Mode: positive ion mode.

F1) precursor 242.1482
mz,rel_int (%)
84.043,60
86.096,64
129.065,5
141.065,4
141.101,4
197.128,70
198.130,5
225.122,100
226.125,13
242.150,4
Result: The ion is C11H20N3O3+. Class: Carboxylic acids and derivatives. Confidence 1.00. Observed at 84 s.

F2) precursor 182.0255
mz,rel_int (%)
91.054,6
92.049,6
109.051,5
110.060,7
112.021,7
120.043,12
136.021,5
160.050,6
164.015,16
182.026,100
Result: The ion is C8H8NO2S+. Confidence 1.00. Observed at 290 s.
Ranked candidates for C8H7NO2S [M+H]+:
- O=C1CSc2cc(O)ccc2N1 0.28
- 5-hydroxy-4H-1,4-benzothiazin-3-one, O=C1CSc2cccc(O)c2N1 0.08
- 8-hydroxy-4H-1,4-benzothiazin-3-one, O=C1CSc2c(O)cccc2N1 0.07
- something else 0.57

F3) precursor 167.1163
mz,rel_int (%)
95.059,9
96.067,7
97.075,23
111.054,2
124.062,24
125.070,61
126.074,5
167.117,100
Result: Ion C9H15N2O+, likely [M+H]+ of C9H14N2O; structure open. Class: Diazines. Confidence 1.00. Observed at 269 s.
Ranked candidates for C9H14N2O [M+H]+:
- 3-Isobutyl-2-methoxypyrazine, COc1nccnc1CC(C)C 0.42
- 5-methyl-3-(2-methylpropyl)-1H-pyrazin-2-one, Cc1c[nH]c(=O)c(CC(C)C)n1 0.08
- 1-methyl-3-(2-methylpropyl)pyrazin-2-one, CC(C)Cc1nccn(C)c1=O 0.05
- Cc1cnc(CC(C)C)c(=O)[nH]1 (in silico) 0.03
- Cc1ncc(CC(C)C)nc1O (in silico) 0.03
- something else 0.39

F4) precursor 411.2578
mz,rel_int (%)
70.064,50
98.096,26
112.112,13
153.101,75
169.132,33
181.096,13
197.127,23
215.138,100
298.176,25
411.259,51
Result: Ion C20H35N4O5+, likely [M+H]+ of C20H34N4O5; structure open. Confidence 0.97. Observed at 250 s.

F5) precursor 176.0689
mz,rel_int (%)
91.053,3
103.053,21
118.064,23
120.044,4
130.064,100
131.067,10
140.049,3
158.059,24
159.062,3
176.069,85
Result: Ion C10H10NO2+, likely [M+H]+ of C10H9NO2; structure open. Class: Quinolines and derivatives. Confidence 0.98. Observed at 245 s.
Ranked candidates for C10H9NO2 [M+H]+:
- 4-hydroxy-3-methyl-1H-quinolin-2-one, Cc1c(O)c2ccccc2[nH]c1=O 0.35
- 7-hydroxy-8-methyl-1H-quinolin-2-one, Cc1c(O)ccc2ccc(=O)[nH]c12 0.03
- something else 0.62

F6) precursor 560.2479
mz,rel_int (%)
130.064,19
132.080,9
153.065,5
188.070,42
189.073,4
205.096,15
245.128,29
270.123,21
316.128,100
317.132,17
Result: Ion C30H34N5O6+, likely [M+H]+ of C30H33N5O6; structure open. Confidence 0.95. Observed at 273 s.

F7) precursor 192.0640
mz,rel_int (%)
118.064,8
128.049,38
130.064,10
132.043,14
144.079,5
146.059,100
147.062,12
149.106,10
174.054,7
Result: C10H9NO3, [M+H]+: (2-oxo-2,3-dihydro-1H-indol-3-yl)acetic acid or an isomer (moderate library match). O=C(O)CC1C(=O)Nc2ccccc21 Could also be O=C(O)Cc1c(O)[nH]c2ccccc12. Compound class: Indoles and derivatives. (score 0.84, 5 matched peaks). Observed at 214 s.

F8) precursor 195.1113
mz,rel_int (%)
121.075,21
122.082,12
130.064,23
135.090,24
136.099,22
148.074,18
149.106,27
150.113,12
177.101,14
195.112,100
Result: Ion C10H15N2O2+, likely [M+H]+ of C10H14N2O2; structure open. Confidence 0.78. Observed at 270 s.

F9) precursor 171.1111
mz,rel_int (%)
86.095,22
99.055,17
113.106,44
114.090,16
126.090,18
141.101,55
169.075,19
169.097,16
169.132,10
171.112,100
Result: Ion C8H15N2O2+, likely [M+H]+ of C8H14N2O2; structure open. Confidence 0.96. Observed at 79 s.
Ranked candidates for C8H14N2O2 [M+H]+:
- 3-(2-methylpropyl)piperazine-2,5-dione, CC(C)CC1NC(=O)CNC1=O 0.30
- CCC(C)C1NC(=O)CNC1=O 0.09
- 5,5-diethyl-1,3-diazinane-4,6-dione, CCC1(CC)C(=O)NCNC1=O 0.07
- 2-methyl-5-propan-2-yl-2,5-dihydropyrazine-3,6-diol, CC1N=C(O)C(C(C)C)N=C1O 0.04
- 1-methyl-6-propan-2-ylpiperazine-2,5-dione, CC(C)C1C(=O)NCC(=O)N1C 0.03
- something else 0.47

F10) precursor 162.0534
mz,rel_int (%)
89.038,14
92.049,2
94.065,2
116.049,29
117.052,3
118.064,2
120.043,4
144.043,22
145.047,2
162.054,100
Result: Ion C9H8NO2+, likely [M+H]+ of C9H7NO2; structure open. Confidence 1.00. Observed at 261 s.

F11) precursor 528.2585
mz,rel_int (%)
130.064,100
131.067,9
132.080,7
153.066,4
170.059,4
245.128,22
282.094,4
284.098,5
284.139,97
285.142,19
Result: The ion is C30H34N5O4+. Class: Carboxylic acids and derivatives. Confidence 0.96. Observed at 281 s.

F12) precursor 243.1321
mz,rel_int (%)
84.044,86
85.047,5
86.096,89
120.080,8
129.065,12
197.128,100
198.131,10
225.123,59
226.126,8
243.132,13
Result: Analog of Pyroglutamylvaline (CC(C)C(NC(=O)C1CCC(=O)N1)C(=O)O); mass difference +14.0157, +CH2. 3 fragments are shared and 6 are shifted. Ion C11H19N2O4+, neutral C11H18N2O4. The formula is firmer than the structure. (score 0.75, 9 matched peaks). Observed at 154 s.

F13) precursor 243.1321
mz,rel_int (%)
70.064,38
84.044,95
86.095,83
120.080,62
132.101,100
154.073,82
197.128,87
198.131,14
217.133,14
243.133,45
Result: The ion is C11H19N2O4+. Class: Carboxylic acids and derivatives. Confidence 1.00. Observed at 202 s.

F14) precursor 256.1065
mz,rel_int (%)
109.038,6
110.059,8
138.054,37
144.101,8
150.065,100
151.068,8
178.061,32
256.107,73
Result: Ion formula probably C14H14N3O2+. Confidence 0.70. Observed at 291 s.

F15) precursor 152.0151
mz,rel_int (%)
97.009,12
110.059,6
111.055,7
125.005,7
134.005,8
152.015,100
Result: Ion C7H6NOS+, likely [M+H]+ of C7H5NOS; structure open. Confidence 0.92. Observed at 194 s.
Ranked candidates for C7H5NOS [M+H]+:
- 7H-thieno[2,3-b]pyridin-4-one, O=c1cc[nH]c2sccc12 0.23
- something else 0.77

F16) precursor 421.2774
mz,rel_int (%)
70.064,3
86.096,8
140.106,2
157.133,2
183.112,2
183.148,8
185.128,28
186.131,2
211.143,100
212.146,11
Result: The ion is C22H37N4O4+. Class: Carboxylic acids and derivatives. Confidence 1.00. Observed at 145 s.

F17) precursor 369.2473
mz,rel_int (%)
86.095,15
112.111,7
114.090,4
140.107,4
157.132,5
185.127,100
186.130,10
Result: The ion is C18H33N4O4+. Class: Carboxylic acids and derivatives. Confidence 0.99. Observed at 149 s.

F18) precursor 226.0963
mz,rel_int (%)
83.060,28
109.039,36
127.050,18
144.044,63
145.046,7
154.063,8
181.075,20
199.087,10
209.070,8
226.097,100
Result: Ion C13H12N3O+, likely [M+H]+ of C13H11N3O; structure open. Class: Indoles and derivatives. Confidence 0.98. Observed at 230 s.
Ranked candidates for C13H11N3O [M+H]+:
- 1H-indol-3-yl-(1-methylimidazol-2-yl)methanone, Cn1ccnc1C(=O)c1c[nH]c2ccccc12 0.10
- something else 0.90

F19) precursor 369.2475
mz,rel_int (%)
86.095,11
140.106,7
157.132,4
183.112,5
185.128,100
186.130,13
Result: The ion is C18H33N4O4+. Confidence 0.99. Observed at 174 s.

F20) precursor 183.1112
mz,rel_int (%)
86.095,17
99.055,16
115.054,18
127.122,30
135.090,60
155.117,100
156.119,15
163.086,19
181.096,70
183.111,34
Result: Ion C9H15N2O2+, likely [M+H]+ of C9H14N2O2; structure open. Class: Carboxylic acids and derivatives. Confidence 0.90. Observed at 185 s.

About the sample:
Organism or sample type: Burkholderia
Mass spectrometer: impact
Extract: ethyl acetate
Medium: LB
Time: 48 h
Project: Burkholderia trimethoprim LB
MassIVE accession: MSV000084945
